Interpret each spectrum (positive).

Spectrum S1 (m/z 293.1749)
85.065:6[C5H9O+] 93.070:2 95.086:3 107.086:3 109.065:4 119.086:2 131.086:2 135.081:8[C9H11O+] 137.060:9[C8H9O2+] 149.023:6[C8H5O3+] 149.096:2 151.076:4 163.076:19[C10H11O2+] 165.055:2 177.091:6[C11H13O2+] 191.143:2 215.143:2 219.138:100[C14H19O2+ (C3H6O2 lost)] 233.154:17[C15H21O2+ (C2H4O2 lost)] 243.138:2 261.149:30[C16H21O3+ (CH4O lost)] 279.159:3 293.175:11[precursor]
The ion is C17H25O4+. Elutes at 10.2 min.

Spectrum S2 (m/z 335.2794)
79.055:3 81.070:7[C6H9+] 83.086:5[C6H11+] 85.101:21[C6H13+] 89.060:100 91.054:4 93.070:5[C7H9+] 95.086:5[C7H11+] 105.070:4[C8H9+] 107.070:5[C4H11O3+] 107.086:5[C8H11+] 109.065:2 109.101:3 117.070:4 119.086:4[C9H11+] 121.101:4 123.081:2 131.086:5[C10H11+] 133.086:36 145.101:5[C11H13+] 147.117:3 149.096:3 151.097:5[C6H15O4+] 157.101:3 159.117:3 169.101:3 173.133:3 177.113:7 183.117:3 195.123:21[C8H19O5+] 275.237:3 285.185:3 303.196:6 303.232:12 317.211:3 335.282:4[precursor]
Ion C18H39O5+, likely [M+H]+ of C18H38O5; structure open. Elutes at 10.2 min.
Possible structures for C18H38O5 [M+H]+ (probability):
2-[2-[2-(2-decoxyethoxy)ethoxy]ethoxy]ethanol, CCCCCCCCCCOCCOCCOCCOCCO, p=0.30
2-[2-[2-[2-(3-methylnonoxy)ethoxy]ethoxy]ethoxy]ethanol, CCCCCCC(C)CCOCCOCCOCCOCCO, p=0.07
2-[2-[2-[2-(8-methylnonoxy)ethoxy]ethoxy]ethoxy]ethanol, CC(C)CCCCCCCOCCOCCOCCOCCO, p=0.06
2-[2-[2-[2-(7-methylnonoxy)ethoxy]ethoxy]ethoxy]ethanol, CCC(C)CCCCCCOCCOCCOCCOCCO, p=0.03
something else, p=0.54

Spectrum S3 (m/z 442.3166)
79.054:49[C6H7+] 81.070:59[C6H9+] 91.054:74[C7H7+] 93.070:71[C7H9+] 95.086:47[C7H11+] 97.065:64[C6H9O+] 99.044:93[C5H7O2+] 101.060:64[C5H9O2+] 105.070:75[C8H9+] 107.086:40[C8H11+] 109.065:34[C7H9O+] 109.101:33[C8H13+] 117.070:99[C9H9+] 119.086:61[C9H11+] 121.065:33[C8H9O+] 121.101:33[C9H13+] 123.080:55[C8H11O+] 129.055:34[C6H9O3+] 129.070:60[C10H9+] 131.071:60[C6H11O3+] 131.086:100[C10H11+] 133.101:42[C10H13+] 137.060:34[C8H9O2+] 139.075:33[C8H11O2+] 143.086:62[C11H11+] 145.101:58[C11H13+] 149.096:40[C10H13O+] 157.101:66[C12H13+] 159.081:49[C11H11O+] 159.117:33[C12H15+] 169.101:36[C13H13+] 171.117:48[C13H15+] 185.133:48[C14H17+] 191.107:60[C12H15O2+] 199.112:40[C14H15O+] 223.133:39[C13H19O3+]
Ion C24H44NO6+, likely [M+NH4]+ of C24H40O6; structure open. Elutes at 10.2 min.

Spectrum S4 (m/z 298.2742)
81.070:66[C6H9+] 83.086:92[C6H11+] 85.101:51[C6H13+] 93.070:18[C7H9+] 95.086:81[C7H11+] 97.065:12[C6H9O+] 97.101:100[C7H13+] 99.080:26[C6H11O+] 105.070:12[C8H9+] 107.086:21[C8H11+] 109.101:49[C8H13+] 111.081:15[C7H11O+] 111.117:44[C8H15+] 113.096:46[C7H13O+] 119.086:18[C9H11+] 121.101:24[C9H13+] 123.117:28[C9H15+] 125.133:13[C9H17+] 133.101:33[C10H13+] 135.117:31[C10H15+] 137.133:17[C10H17+] 147.117:25[C11H15+] 149.133:22[C11H17+] 151.111:12[C10H15O+] 161.133:24[C12H17+] 163.149:20[C12H19+] 175.148:16 179.144:12 189.164:13 193.159:12 245.227:38[C18H29+ (2 H2O + NH3 lost)] 253.253:20[C17H33O+ (CH3NO lost)] 256.178:13 263.237:45[C18H31O+ (H2O + NH3 lost)] 281.247:25[C18H33O2+ (NH3 lost)] 298.275:56[precursor]
The ion is C18H36NO2+. Likely class: Fatty Acyls. Elutes at 10.3 min.

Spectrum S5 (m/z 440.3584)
79.055:5[C6H7+] 81.070:7[C6H9+] 83.049:5[C5H7O+] 83.086:5[C6H11+] 85.101:21[C6H13+] 89.060:100[C4H9O2+] 91.054:6[C7H7+] 93.070:7[C7H9+] 95.086:6[C7H11+] 97.065:8[C6H9O+] 105.070:6[C8H9+] 107.086:6[C8H11+] 109.101:5[C8H13+] 117.070:5[C9H9+] 119.086:8[C9H11+] 121.101:5[C9H13+] 131.086:6[C10H11+] 133.086:53[C6H13O3+] 143.071:9[C7H11O3+] 143.086:5[C11H11+] 144.066:8 145.101:7[C11H13+] 147.117:5[C11H15+] 149.024:5 157.101:6[C12H13+] 161.096:5[C11H13O+] 169.102:6[C13H13+] 171.117:6[C13H15+] 177.112:16[C8H17O4+] 183.117:5[C14H15+] 187.112:6[C13H15O+] 219.138:5[C14H19O2+] 229.216:9[C14H29O2+] 283.175:18[C12H27O7+] 331.228:9 423.332:21[C22H47O7+ (NH3 lost)]
Ion C22H50NO7+, likely [M+NH4]+ of C22H46O7; structure open. Likely class: Organooxygen compounds. Elutes at 10.2 min.
Possible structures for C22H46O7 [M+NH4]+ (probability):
CCCCCCCCCCOCCOCCOCCOCCOCCOCCO, p=0.44
CC(C)CCCCCCCOCCOCCOCCOCCOCCOCCO, p=0.05
something else, p=0.51

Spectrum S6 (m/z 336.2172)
83.086:79[C6H11+] 93.070:7[C7H9+] 95.086:4[C7H11+] 105.070:4[C8H9+] 107.086:5[C8H11+] 111.044:30[C6H7O2+] 111.081:51[C7H11O+] 119.086:4 121.101:6[C9H13+] 129.091:36[C7H13O2+] 134.060:30[C8H8NO+] 135.081:8[C9H11O+] 138.091:8[C8H12NO+] 148.076:50[C9H10NO+] 148.112:12[C10H14N+] 149.096:6[C10H13O+] 153.091:28[C9H13O2+] 158.096:6[C11H12N+] 161.084:4 164.071:18[C9H10NO2+] 166.123:4 174.091:5[C11H12NO+] 175.099:9 176.107:100[C11H14NO+] 217.159:4[C15H21O+] 227.144:4[C16H19O+] 234.149:6[C14H20NO2+] 244.169:8[C16H22NO+ (C3H8O3 lost)] 245.154:9[C16H21O2+ (C3H9NO2 lost)] 258.186:4[C17H24NO+ (C2H6O3 lost)] 260.201:4[C17H26NO+ (C2H4O3 lost)] 273.221:5 276.196:18[C17H26NO2+ (C2H4O2 lost)] 286.180:10[C18H24NO2+ (CH6O2 lost)] 304.191:67[C18H26NO3+ (CH4O lost)] 336.218:17[precursor]
The ion is C19H30NO4+. Elutes at 10.2 min.

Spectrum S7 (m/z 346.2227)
81.070:14[C6H9+] 93.070:7[C7H9+] 95.086:15[C7H11+] 107.086:66[C8H11+] 109.065:9[C7H9O+] 109.101:14[C8H13+] 111.044:7[C6H7O2+] 113.060:10[C6H9O2+] 119.086:7[C9H11+] 121.101:10[C9H13+] 125.096:9[C8H13O+] 131.086:7[C10H11+] 135.081:53[C9H11O+] 135.117:9[C10H15+] 137.096:10[C9H13O+] 153.091:36[C9H13O2+] 163.076:100[C10H11O2+] 167.107:25[C10H15O2+] 181.086:22[C10H13O3+] 183.117:8[C14H15+] 195.102:21 199.096:12[C10H15O4+] 201.128:7[C14H17O+] 201.164:17[C15H21+] 209.081:39 209.154:62[C13H21O2+] 211.087:13 213.112:25[C11H17O4+] 219.175:17[C15H23O+] 237.148:22[C14H21O3+] 241.107:10 251.201:30[C16H27O2+ (CH5NO4 lost)] 265.180:11[C16H25O3+ (CH7NO3 lost)] 269.176:48[C15H25O4+ (C2H7NO2 lost)] 279.232:12 297.171:34[C16H25O5+ (CH7NO lost)]
Ion C17H32NO6+, likely [M+NH4]+ of C17H28O6; structure open. Elutes at 10.2 min.

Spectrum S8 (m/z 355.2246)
83.086:20[C6H11+] 98.984:30[H4O4P+] 101.096:24[C6H13O+] 123.044:6[C7H7O2+] 125.000:8[C2H6O4P+] 143.011:17[C2H8O5P+] 199.073:100[C6H16O5P+] 215.070:2 255.136:25[C10H24O5P+] 299.162:12[C12H28O6P+ (C4H8 lost)] 355.226:9[precursor]
Ion C16H36O6P+, likely [M+H]+ of C16H35O6P; structure open. Elutes at 10.3 min.
Possible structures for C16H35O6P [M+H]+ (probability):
CCCCOCCOP(=O)(OCCCC)OCCOCCCC (in silico), p=0.22
something else, p=0.78

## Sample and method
Source given for the study: Ocean Environmental Samples
MS platform: Q Exactive
Sample: method: Q Exactive
Dataset: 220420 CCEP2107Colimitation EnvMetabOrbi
